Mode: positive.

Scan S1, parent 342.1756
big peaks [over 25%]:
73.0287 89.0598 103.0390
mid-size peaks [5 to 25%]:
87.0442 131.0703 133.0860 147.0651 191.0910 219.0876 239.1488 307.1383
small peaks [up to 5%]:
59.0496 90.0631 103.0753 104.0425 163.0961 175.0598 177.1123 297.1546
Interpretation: C13H28NO9+; most likely C13H24O9 as [M+NH4]+. No structure assigned. Estimated probability 0.97. tR 2.4 min.
Candidates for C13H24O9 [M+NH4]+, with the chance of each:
O=COCCOCCOCCOCCOCCOCC(=O)O (in silico) (9%)
O=COC(=O)COCCOCCOCCOCCOCCO (in silico) (6%)
something else (85%)
Peak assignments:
73.0287: C3H5O2+
87.0442: C4H7O2+
89.0598: C4H9O2+
103.0390: C4H7O3+
131.0703: C6H11O3+
147.0651: C6H11O4+
163.0961: C7H15O4+
191.0910: C8H15O5+
239.1488: C10H23O6+
297.1546: C12H25O8+ (loss of CH3NO)
307.1383: C13H23O8+ (loss of H2O + NH3)

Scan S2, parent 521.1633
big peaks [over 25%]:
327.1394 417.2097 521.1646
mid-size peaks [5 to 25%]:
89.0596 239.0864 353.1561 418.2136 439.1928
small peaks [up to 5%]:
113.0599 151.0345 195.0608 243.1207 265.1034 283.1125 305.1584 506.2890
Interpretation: No annotation. tR 2.1 min.

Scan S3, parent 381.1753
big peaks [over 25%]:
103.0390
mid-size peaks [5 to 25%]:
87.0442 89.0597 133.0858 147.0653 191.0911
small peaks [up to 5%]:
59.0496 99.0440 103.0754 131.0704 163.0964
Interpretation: C16H29O10+; most likely C16H28O10 as [M+H]+. No structure assigned. Class: Carboxylic acids and derivatives. Estimated probability 0.75. tR 2.5 min.
Candidates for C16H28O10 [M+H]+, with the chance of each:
1,4,7,10,13,16,19,22-octaoxacyclotetracosane-2,14-dione, O=C1COCCOCCOCCOC(=O)COCCOCCOCCO1 (17%)
something else (83%)
Peak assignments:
59.0496: C3H7O+
87.0442: C4H7O2+
89.0597: C4H9O2+
103.0390: C4H7O3+
147.0653: C6H11O4+
191.0911: C8H15O5+

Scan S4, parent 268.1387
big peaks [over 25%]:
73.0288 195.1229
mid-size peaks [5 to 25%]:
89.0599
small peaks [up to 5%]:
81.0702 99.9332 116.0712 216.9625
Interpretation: Ion formula C10H22NO7+; adduct and structure open. Estimated probability 0.99. tR 2.4 min.
Peak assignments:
73.0288: C3H5O2+
81.0702: C6H9+
89.0599: C4H9O2+
195.1229: C8H19O5+ (loss of C2H3NO2)

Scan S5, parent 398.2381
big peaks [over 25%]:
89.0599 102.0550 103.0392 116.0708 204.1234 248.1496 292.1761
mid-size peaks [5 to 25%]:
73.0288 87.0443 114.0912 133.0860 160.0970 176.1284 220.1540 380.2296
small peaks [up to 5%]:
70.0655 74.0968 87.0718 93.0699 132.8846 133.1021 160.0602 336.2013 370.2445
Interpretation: Ion formula C17H36NO9+; adduct and structure open. Estimated probability 0.95. tR 2.4 min.
Peak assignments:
70.0655: C4H8N+
73.0288: C3H5O2+
87.0443: C4H7O2+
89.0599: C4H9O2+
102.0550: C4H8NO2+
103.0392: C4H7O3+
114.0912: C6H12NO+
116.0708: C5H10NO2+
160.0602: C6H10NO4+
160.0970: C7H14NO3+
176.1284: C8H18NO3+
204.1234: C9H18NO4+
220.1540: C10H22NO4+
248.1496: C11H22NO5+
292.1761: C13H26NO6+
336.2013: C15H30NO7+ (loss of C2H6O2)
380.2296: C17H34NO8+ (loss of H2O)

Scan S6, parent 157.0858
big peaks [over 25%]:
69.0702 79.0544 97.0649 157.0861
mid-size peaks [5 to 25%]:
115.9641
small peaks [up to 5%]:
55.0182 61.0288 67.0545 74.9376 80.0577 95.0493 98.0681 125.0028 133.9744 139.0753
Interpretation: Ion formula C8H13O3+; adduct and structure open. Estimated probability 0.98. tR 2.4 min.
Peak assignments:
61.0288: C2H5O2+ (loss of C6H8O)
67.0545: C5H7+ (loss of C3H6O3)
69.0702: C5H9+ (loss of C3H4O3)
79.0544: C6H7+ (loss of C2H6O3)
97.0649: C6H9O+ (loss of C2H4O2)
157.0861: C8H13O3+ precursor

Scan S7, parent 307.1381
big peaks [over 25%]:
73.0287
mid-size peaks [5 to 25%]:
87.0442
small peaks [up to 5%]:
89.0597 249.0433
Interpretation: Formula only (level 4): C13H22O8, [M+H]+. tR 2.4 min.
Peak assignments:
73.0287: C3H5O2+
87.0442: C4H7O2+

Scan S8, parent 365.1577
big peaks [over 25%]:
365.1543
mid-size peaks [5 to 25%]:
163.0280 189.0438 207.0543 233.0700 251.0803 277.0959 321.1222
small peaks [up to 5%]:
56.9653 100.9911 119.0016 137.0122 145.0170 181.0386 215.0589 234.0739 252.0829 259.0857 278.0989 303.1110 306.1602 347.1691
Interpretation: No annotation. tR 2.2 min.

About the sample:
Instrument: Q Exactive
Sample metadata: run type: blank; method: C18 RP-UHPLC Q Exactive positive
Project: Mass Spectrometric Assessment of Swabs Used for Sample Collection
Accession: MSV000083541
